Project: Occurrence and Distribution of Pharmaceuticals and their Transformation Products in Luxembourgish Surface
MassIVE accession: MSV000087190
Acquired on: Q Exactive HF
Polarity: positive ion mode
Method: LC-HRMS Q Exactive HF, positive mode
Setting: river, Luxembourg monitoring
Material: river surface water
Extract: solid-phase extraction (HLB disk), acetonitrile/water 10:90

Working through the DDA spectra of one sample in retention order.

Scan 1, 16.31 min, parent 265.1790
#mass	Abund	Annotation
107.0855	25	C8H11+
187.1481	34	C14H19+ (C2H6O3 lost)
205.1223	41	C13H17O2+ (C3H8O lost)
205.1586	45	C14H21O+ (C2H4O2 lost)
219.1375	39	C14H19O2+ (C2H6O lost)
219.1738	32	C15H23O+ (CH2O2 lost)
229.1584	26	C16H21O+ (2 H2O lost)
247.1322	37
247.1689	94	C16H23O2+ (H2O lost)
265.1788	100	C16H25O3+ precursor
Annotation: Tentative composition C16H25O3+. Confidence 0.88.

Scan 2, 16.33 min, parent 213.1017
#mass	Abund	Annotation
94.0651	100	C6H8N+
120.0444	3
157.1010	3
171.1167	3
185.0961	3
195.1166	2
213.1019	65	C13H13N2O+ precursor
Annotation: 1,3-Diphenylurea, O=C(Nc1ccccc1)Nc1ccccc1; C13H12N2O, [M+H]+. No standard was run. Confidence 0.97.
Ranked candidates for C13H12N2O [M+H]+: 1,3-Diphenylurea, O=C(Nc1ccccc1)Nc1ccccc1 0.97 | something else 0.03

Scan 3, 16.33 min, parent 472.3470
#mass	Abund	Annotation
57.0337	5	C3H5O+
59.0493	78	C3H7O+
87.0441	5	C4H7O2+
89.0597	100	C4H9O2+
103.0388	5	C4H7O3+
103.0753	18	C5H11O2+
115.0753	5	C6H11O2+
117.0910	28	C6H13O2+
147.1015	29	C7H15O3+
205.1436	5	C10H21O4+
Annotation: Likely formula C22H46O9 ([M+NH4]+, ion C22H50NO9+). Confidence 0.91.

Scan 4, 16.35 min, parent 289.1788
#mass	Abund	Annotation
81.0699	6	C6H9+
83.0855	14	C6H11+
89.0597	7
106.0651	29
123.0916	10
183.1378	8	C11H19O2+
243.1740	20	C17H23O+ (CH2O2 lost)
271.1326	10
271.1686	50	C18H23O2+ (H2O lost)
289.1788	100	C18H25O3+ precursor
Annotation: The ion is C18H25O3+. Confidence 0.95.

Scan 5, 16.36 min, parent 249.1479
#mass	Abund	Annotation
121.1011	23	C9H13+
161.0960	35	C11H13O+ (C4H8O2 lost)
161.1324	15	C12H17+ (C3H4O3 lost)
189.1272	28	C13H17O+ (C2H4O2 lost)
189.1637	19
203.1429	36	C14H19O+ (CH2O2 lost)
205.0646	23
231.1377	46	C15H19O2+ (H2O lost)
231.1739	42
249.1478	100	C15H21O3+ precursor
Annotation: Likely formula C15H20O3 ([M+H]+, ion C15H21O3+). Likely class: Prenol lipids. Confidence 0.92.

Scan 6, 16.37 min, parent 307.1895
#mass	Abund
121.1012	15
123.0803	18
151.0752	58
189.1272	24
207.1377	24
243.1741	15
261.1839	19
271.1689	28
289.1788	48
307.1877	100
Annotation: No confident match or formula.

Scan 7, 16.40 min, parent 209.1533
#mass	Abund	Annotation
107.0855	25	C8H11+
111.0804	47	C7H11O+ (C6H10O lost)
121.1012	22	C9H13+ (C4H8O2 lost)
149.1325	43	C11H17+ (C2H4O2 lost)
151.1116	24	C10H15O+ (C3H6O lost)
153.0909	22	C9H13O2+ (C4H8 lost)
163.1481	29	C12H19+ (CH2O2 lost)
173.1324	30	C13H17+ (2 H2O lost)
191.1430	79	C13H19O+ (H2O lost)
209.1534	100	C13H21O2+ precursor
Annotation: The ion is C13H21O2+. Confidence 1.00.

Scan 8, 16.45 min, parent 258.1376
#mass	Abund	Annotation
86.0349	7
114.0662	6	C4H8N3O+
138.0774	7	C5H8N5+
156.0879	59	C5H10N5O+
184.0651	100	C6H10N5S+ (C4H10O lost)
202.0756	92	C6H12N5OS+ (C4H8 lost)
211.0752	13
240.1273	53	C10H18N5S+ (H2O lost)
243.1145	6
258.1374	80	C10H20N5OS+ precursor
Annotation: [M+H]+, C10H19N5OS, CCNc1nc(NC(C)(C)C)nc(S(C)=O)n1, Terbutrynesulfoxide [level 2]

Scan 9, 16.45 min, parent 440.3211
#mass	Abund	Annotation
57.0336	10	C3H5O+
59.0493	100	C3H7O+
97.0648	7	C6H9O+
99.0805	3
101.0959	2
115.0753	46	C6H11O2+
117.0909	41	C6H13O2+
173.1171	2
175.1328	8	C9H19O3+
Annotation: Likely formula C21H42O8 ([M+NH4]+, ion C21H46NO8+). Likely class: Organooxygen compounds. Confidence 1.00.
Ranked candidates for C21H42O8 [M+NH4]+: CC(O)COC(C)COC(C)COC(C)COC(C)COC(C)COCC1CO1 (in silico) 0.10 | CC(=O)COC(C)COC(C)COC(C)COC(C)COC(C)COC(C)CO (in silico) 0.03 | something else 0.87

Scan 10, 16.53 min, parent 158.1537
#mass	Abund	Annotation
57.0700	8	C4H9+
84.9595	2
95.0491	2
102.0913	30	C5H12NO+ (C4H8 lost)
113.0596	1
128.0705	1
141.0005	2
143.0803	1
143.0855	1
158.1538	100	C9H20NO+ precursor
Annotation: Likely formula C9H19NO ([M+H]+, ion C9H20NO+). Confidence 0.96.

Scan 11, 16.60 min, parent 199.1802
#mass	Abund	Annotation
61.0398	6
74.0964	15	C4H12N+
100.1121	9	C6H14N+ (C5H9NO lost)
143.0855	9
143.1179	98	C7H15N2O+ (C4H8 lost)
157.1012	14
171.1168	13
181.0650	5
181.1010	8
199.1803	100	C11H23N2O+ precursor
Annotation: Likely formula C11H22N2O ([M+H]+, ion C11H23N2O+). Confidence 0.95.
Ranked candidates for C11H22N2O [M+H]+: 1-tert-butyl-3-cyclohexylurea, CC(C)(C)NC(=O)NC1CCCCC1 0.11 | something else 0.89

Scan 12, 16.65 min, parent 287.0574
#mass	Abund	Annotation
203.0337	9
227.1426	5
231.0681	11	C13H12ClN2+ (C2O2 lost)
241.0523	77	C14H10ClN2+ (CH2O2 lost)
241.1582	8
269.0471	100	C15H10ClN2O+ (H2O lost)
269.1166	7
269.1535	50
269.1884	7
287.0574	38	C15H12ClN2O2+ precursor
Annotation: The ion is C15H12ClN2O2+. Confidence 0.99.

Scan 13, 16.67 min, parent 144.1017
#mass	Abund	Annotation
84.0443	2
84.0808	88	C5H10N+ (C2H4O2 lost)
102.1277	2
144.1019	100	C7H14NO2+ precursor
Annotation: The ion is C7H14NO2+. Confidence 0.99.

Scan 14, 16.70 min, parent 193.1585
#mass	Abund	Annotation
93.0699	20	C7H9+
105.0699	18	C8H9+ (C5H12O lost)
107.0855	25	C8H11+ (C5H10O lost)
119.0855	25	C9H11+ (C4H10O lost)
133.1012	53	C10H13+ (C3H8O lost)
135.1168	49	C10H15+ (C3H6O lost)
147.1168	49	C11H15+ (C2H6O lost)
175.1117	26
175.1481	41	C13H19+ (H2O lost)
193.1586	100	C13H21O+ precursor
Annotation: The ion is C13H21O+. Confidence 1.00.
Ranked candidates: Ionone, CC(=O)C=CC1C(C)=CCCC1(C)C as [M+H]+ 0.16 | C=C1CCC(O)C(C)(C)C1CCC(C)=O as [M+H-H2O]+ 0.07 | 11-hydroxy-6,10-dimethylundeca-5,9-dien-2-one, CC(=O)CCC=C(C)CCC=C(C)CO as [M+H-H2O]+ 0.04 | 9-hydroxy-6,10-dimethylundeca-5,10-dien-2-one, C=C(C)C(O)CCC(C)=CCCC(C)=O as [M+H-H2O]+ 0.03 | something else 0.70

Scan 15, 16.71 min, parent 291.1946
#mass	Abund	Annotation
57.0337	45	C3H5O+
59.0493	23	C3H7O+
95.0856	22	C7H11+
231.1014	27
245.1532	22	C16H21O2+ (C2H6O lost)
255.1740	20	C18H23O+ (2 H2O lost)
259.0960	43
273.1474	32
273.1844	68	C18H25O2+ (H2O lost)
291.1942	100	C18H27O3+ precursor
Annotation: The ion is C18H27O3+. Confidence 1.00.

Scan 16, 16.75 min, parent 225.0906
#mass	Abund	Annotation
57.0700	11
105.0335	15	C7H5O+
137.0089	18
147.0440	34	C9H7O2+ (C6H6 lost)
165.1273	10
168.9810	24
179.1430	10
207.0804	100	C15H11O+ (H2O lost)
207.1379	19
225.0910	42	C15H13O2+ precursor
Annotation: Likely formula C15H12O2 ([M+H]+, ion C15H13O2+). Confidence 0.93.

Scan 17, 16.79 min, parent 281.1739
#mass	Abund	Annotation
95.0855	24	C7H11+
174.0549	30
175.1481	29	C13H19+
188.0707	30
217.1583	28	C15H21O+ (CH2O2 + H2O lost)
235.1690	32	C15H23O2+ (CH2O2 lost)
245.1529	25	C16H21O2+ (2 H2O lost)
263.1074	35
263.1638	75	C16H23O3+ (H2O lost)
281.1727	100	C16H25O4+ precursor
Annotation: The ion is C16H25O4+. Confidence 1.00.

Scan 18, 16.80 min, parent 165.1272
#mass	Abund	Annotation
93.0699	9	C7H9+ (C4H8O lost)
95.0855	9	C7H11+ (C4H6O lost)
104.9634	12
107.0855	9	C8H11+ (C3H6O lost)
119.0189	12
119.0855	12	C9H11+ (C2H6O lost)
121.0647	9	C8H9O+ (C3H8 lost)
121.1012	8	C9H13+ (C2H4O lost)
147.1167	13	C11H15+ (H2O lost)
165.1273	100	C11H17O+ precursor
Annotation: The ion is C11H17O+. Confidence 1.00.

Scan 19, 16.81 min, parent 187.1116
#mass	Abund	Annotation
69.0336	4	C4H5O+
81.0698	4	C6H9+
91.0542	6	C7H7+ (C6H8O lost)
109.0648	7	C7H9O+ (C6H6 lost)
131.0856	11	C10H11+ (C3H4O lost)
145.1012	28	C11H13+ (C2H2O lost)
159.0804	7	C11H11O+ (C2H4 lost)
159.1168	24	C12H15+ (CO lost)
169.1010	5	C13H13+ (H2O lost)
187.1118	100	C13H15O+ precursor
Annotation: The ion is C13H15O+. Confidence 0.99.

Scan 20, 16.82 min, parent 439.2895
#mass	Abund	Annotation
57.0336	3
59.0493	100	C3H7O+
85.0648	3
103.0754	22	C5H11O2+
117.0910	10	C6H13O2+
131.0703	85	C6H11O3+
Annotation: Likely formula C21H42O9 ([M+H]+, ion C21H43O9+). Confidence 0.98.
Ranked candidates for C21H42O9 [M+H]+: CC(O)COC(C)COC(C)COC(C)COC(C)COC(C)COC(C)C(=O)O (in silico) 0.17 | CC(O)COC(C)COC(C)COC(C)COC(C)COC(C)COCCC(=O)O 0.08 | something else 0.75

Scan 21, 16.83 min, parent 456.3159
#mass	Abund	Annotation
57.0336	2
59.0493	67	C3H7O+
103.0753	18	C5H11O2+
115.0753	2
117.0909	12	C6H13O2+
131.0702	100	C6H11O3+
175.1329	2
189.1122	2
Annotation: Likely formula C21H42O9 ([M+NH4]+, ion C21H46NO9+). Likely class: Organooxygen compounds. Confidence 0.99.
Ranked candidates for C21H42O9 [M+NH4]+: CC(O)COC(C)COC(C)COC(C)COC(C)COC(C)COC(C)C(=O)O (in silico) 0.15 | CC(O)COC(C)COC(C)COC(C)COC(C)COC(C)COCCC(=O)O 0.05 | something else 0.80

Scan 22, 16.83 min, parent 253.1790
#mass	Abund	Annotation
95.0855	42	C7H11+
119.0855	36	C9H11+
137.0960	44	C9H13O+
147.1167	39	C11H15+
175.1479	44	C13H19+ (C2H6O3 lost)
189.1638	36	C14H21+ (CH2O2 + H2O lost)
207.1379	38	C13H19O2+ (C2H6O lost)
235.1326	40
235.1689	100	C15H23O2+ (H2O lost)
253.1790	64	C15H25O3+ precursor
Annotation: Likely formula C15H24O3 ([M+H]+, ion C15H25O3+). Confidence 0.92.
Ranked candidates for C15H24O3 [M+H]+: 9-(3,5-dimethylfuran-2-yl)-nonanoic acid, Cc1cc(C)c(CCCCCCCCC(=O)O)o1 0.08 | 3-Methyl-5-propyl-2-furanheptanoic acid, CCCc1cc(C)c(CCCCCCC(=O)O)o1 0.04 | something else 0.88

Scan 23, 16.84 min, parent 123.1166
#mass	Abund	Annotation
57.0530	11
57.0700	7	C4H9+ (C5H6 lost)
67.0543	20	C5H7+ (C4H8 lost)
80.0494	6
81.0699	100	C6H9+ (C3H6 lost)
95.0855	26	C7H11+ (C2H4 lost)
105.0739	30
106.9435	12
108.9591	6
123.1167	75	C9H15+ precursor
Annotation: The ion is C9H15+. Confidence 1.00.

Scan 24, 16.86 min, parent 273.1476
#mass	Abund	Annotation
95.0857	3
175.0867	5
185.1326	4	C14H17+ (C3H4O3 lost)
213.1275	6	C15H17O+ (C2H4O2 lost)
213.1636	4
227.1430	8	C16H19O+ (CH2O2 lost)
227.1789	4
255.1379	88	C17H19O2+ (H2O lost)
255.1729	7
273.1479	100	C17H21O3+ precursor
Annotation: The ion is C17H21O3+. Confidence 1.00.

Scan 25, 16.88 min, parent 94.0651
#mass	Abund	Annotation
53.0387	2	C4H5+ (C2H3N lost)
65.0386	3	C5H5+ (CH3N lost)
66.0465	15
77.0386	1	C6H5+ (NH3 lost)
90.0226	1
92.0576	1
94.0651	100	C6H8N+ precursor
Annotation: The ion is C6H8N+. Confidence 1.00.

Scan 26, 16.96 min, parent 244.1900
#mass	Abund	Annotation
81.0700	6	C6H9+
121.0647	6	C8H9O+
163.1481	15	C12H19+ (CH7NO3 lost)
180.1746	24	C12H22N+ (CH2O2 + H2O lost)
181.1587	11	C12H21O+ (CH5NO2 lost)
184.1154	5
198.1854	7	C12H24NO+ (CH2O2 lost)
226.1254	7
226.1799	100	C13H24NO2+ (H2O lost)
227.1638	5	C13H23O3+ (NH3 lost)
Annotation: Likely formula C13H25NO3 ([M+H]+, ion C13H26NO3+). Likely class: Fatty Acyls. Confidence 0.95.
Ranked candidates for C13H25NO3 [M+H]+: 13-amino-13-oxotridecanoic acid, NC(=O)CCCCCCCCCCCC(=O)O (in silico) 0.21 | something else 0.79

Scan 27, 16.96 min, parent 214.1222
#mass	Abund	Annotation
57.0700	1	C4H9+
95.0492	2	C6H7O+
129.0698	10	C10H9+ (C4H7NO lost)
141.0004	9
143.0854	2	C11H11+ (C3H5NO lost)
158.0270	6
169.1011	25	C13H13+ (CH3NO lost)
171.1167	25	C13H15+ (HNCO lost)
197.0963	2	C14H13O+ (NH3 lost)
214.1223	100	C14H16NO+ precursor
Annotation: The ion is C14H16NO+. Confidence 1.00.

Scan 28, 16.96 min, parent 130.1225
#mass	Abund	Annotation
57.0700	2	C4H9+ (C3H7NO lost)
67.0542	2	C5H7+ (C2H9NO lost)
71.0492	3	C4H7O+ (C3H9N lost)
74.0964	2	C4H12N+ (C3H4O lost)
84.0809	1	C5H10N+ (C2H6O lost)
95.0855	4	C7H11+ (H2O + NH3 lost)
102.0914	2	C5H12NO+ (C2H4 lost)
112.1121	4	C7H14N+ (H2O lost)
113.0959	3	C7H13O+ (NH3 lost)
130.1226	100	C7H16NO+ precursor
Annotation: The ion is C7H16NO+. Possibly formed in the source. Confidence 1.00.

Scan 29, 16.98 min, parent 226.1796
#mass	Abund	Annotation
81.0699	19	C6H9+
83.0855	21	C6H11+
95.0855	16	C7H11+
97.1012	14	C7H13+
107.0855	13	C8H11+
163.1480	40	C12H19+ (CH5NO2 lost)
180.1746	70	C12H22N+ (CH2O2 lost)
181.1587	17	C12H21O+ (CH3NO lost)
198.1851	15	C12H24NO+ (CO lost)
226.1798	100	C13H24NO2+ precursor
Annotation: The ion is C13H24NO2+. Confidence 1.00.

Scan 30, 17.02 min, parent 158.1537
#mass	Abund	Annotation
57.0701	3	C4H9+
84.9595	2
95.0491	2
102.0913	17	C5H12NO+ (C4H8 lost)
128.0705	2
130.0732	1
141.0005	1
143.0809	1
143.0857	1
158.1539	100	C9H20NO+ precursor
Annotation: Likely formula C9H19NO ([M+H]+, ion C9H20NO+). Confidence 0.95.

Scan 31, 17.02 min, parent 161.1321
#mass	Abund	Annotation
81.0699	3	C6H9+ (C6H8 lost)
91.0541	5	C7H7+ (C5H10 lost)
93.0699	3	C7H9+ (C5H8 lost)
105.0698	24	C8H9+ (C4H8 lost)
119.0855	33	C9H11+ (C3H6 lost)
133.0647	17
133.1011	21	C10H13+ (C2H4 lost)
143.0854	9
146.9739	2
161.1324	100	C12H17+ precursor
Annotation: The ion is C12H17+. Confidence 1.00.
Ranked candidates for C12H18O [M+H-H2O]+: 1-ethenyl-2-methyl-5-prop-1-en-2-ylcyclohex-2-en-1-ol, C=CC1(O)CC(C(=C)C)CC=C1C 0.06 | 3-(6,6-dimethyl-2-bicyclo[3.1.1]hept-2-enyl)prop-2-en-1-ol, CC1(C)C2CC=C(C=CCO)C1C2 0.04 | something else 0.90

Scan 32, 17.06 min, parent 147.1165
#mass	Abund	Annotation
91.0542	12	C7H7+ (C4H8 lost)
97.8606	1
103.0543	2	C8H7+ (C3H8 lost)
105.0699	24	C8H9+ (C3H6 lost)
117.0697	1
119.0489	3
119.0855	38	C9H11+ (C2H4 lost)
129.0698	3
145.1007	3
147.1167	100	C11H15+ precursor
Annotation: The ion is C11H15+. Confidence 1.00.

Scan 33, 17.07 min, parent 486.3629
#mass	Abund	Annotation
57.0336	4	C3H5O+
59.0493	100	C3H7O+
89.0596	3
101.0597	6	C5H9O2+
103.0389	3
103.0753	94	C5H11O2+
115.0753	4
117.0910	16	C6H13O2+
131.0704	3
161.1171	18	C8H17O3+
Annotation: Likely formula C23H48O9 ([M+NH4]+, ion C23H52NO9+). Likely class: Organooxygen compounds. Confidence 0.97.
Ranked candidates for C23H48O9 [M+NH4]+: CC(O)COC(C)COC(C)COC(C)COC(C)COC(C)COC(C)COCCO (in silico) 0.09 | CC(CO)OCC(C)OCC(C)OCC(C)OCC(C)OCC(C)OCC(C)OCCO (in silico) 0.03 | something else 0.88

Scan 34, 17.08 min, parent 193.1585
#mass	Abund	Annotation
105.0699	12	C8H9+ (C5H12O lost)
107.0855	13	C8H11+ (C5H10O lost)
109.1012	10	C8H13+ (C5H8O lost)
119.0855	15	C9H11+ (C4H10O lost)
133.1012	39	C10H13+ (C3H8O lost)
135.1168	17	C10H15+ (C3H6O lost)
147.1168	32	C11H15+ (C2H6O lost)
175.1117	19
175.1481	39	C13H19+ (H2O lost)
193.1586	100	C13H21O+ precursor
Annotation: The ion is C13H21O+. Confidence 1.00.

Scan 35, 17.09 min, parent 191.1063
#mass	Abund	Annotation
107.0855	9	C8H11+ (C4H4O2 lost)
121.1012	8	C9H13+ (C3H2O2 lost)
131.0856	9	C10H11+ (C2H4O2 lost)
133.1012	14	C10H13+ (C2H2O2 lost)
145.1012	28	C11H13+ (CH2O2 lost)
147.1168	9	C11H15+ (CO2 lost)
149.1325	8
173.0961	46	C12H13O+ (H2O lost)
173.1325	18
191.1067	100	C12H15O2+ precursor
Annotation: The ion is C12H15O2+. Confidence 1.00.

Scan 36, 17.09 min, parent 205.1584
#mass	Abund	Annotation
121.1011	8	C9H13+ (C5H8O lost)
145.1012	12	C11H13+ (C3H8O lost)
147.1167	10	C11H15+ (C3H6O lost)
149.0961	12	C10H13O+ (C4H8 lost)
159.1167	17	C12H15+ (C2H6O lost)
161.1324	5	C12H17+ (C2H4O lost)
163.1117	7	C11H15O+ (C3H6 lost)
187.1117	14
187.1480	15	C14H19+ (H2O lost)
205.1586	100	C14H21O+ precursor
Annotation: The ion is C14H21O+. Confidence 1.00.

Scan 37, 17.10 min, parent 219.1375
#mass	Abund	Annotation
94.0651	12
131.0855	12	C10H11+ (C4H8O2 lost)
145.1011	18	C11H13+ (C3H6O2 lost)
159.1168	33	C12H15+ (C2H4O2 lost)
161.1324	18	C12H17+ (C2H2O2 lost)
173.1325	30	C13H17+ (CH2O2 lost)
191.1432	15	C13H19O+ (CO lost)
201.1275	27	C14H17O+ (H2O lost)
201.1638	26
219.1378	100	C14H19O2+ precursor
Annotation: The ion is C14H19O2+. Confidence 0.99.

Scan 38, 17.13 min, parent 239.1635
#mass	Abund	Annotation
161.1323	47	C12H17+ (C2H6O3 lost)
175.1481	38	C13H19+ (CH2O2 + H2O lost)
179.1429	71	C12H19O+ (C2H4O2 lost)
193.1012	36
193.1587	41	C13H21O+ (CH2O2 lost)
211.1115	41
221.0594	49
221.0958	54
221.1532	84	C14H21O2+ (H2O lost)
239.1637	100	C14H23O3+ precursor
Annotation: The ion is C14H23O3+. Confidence 0.98.
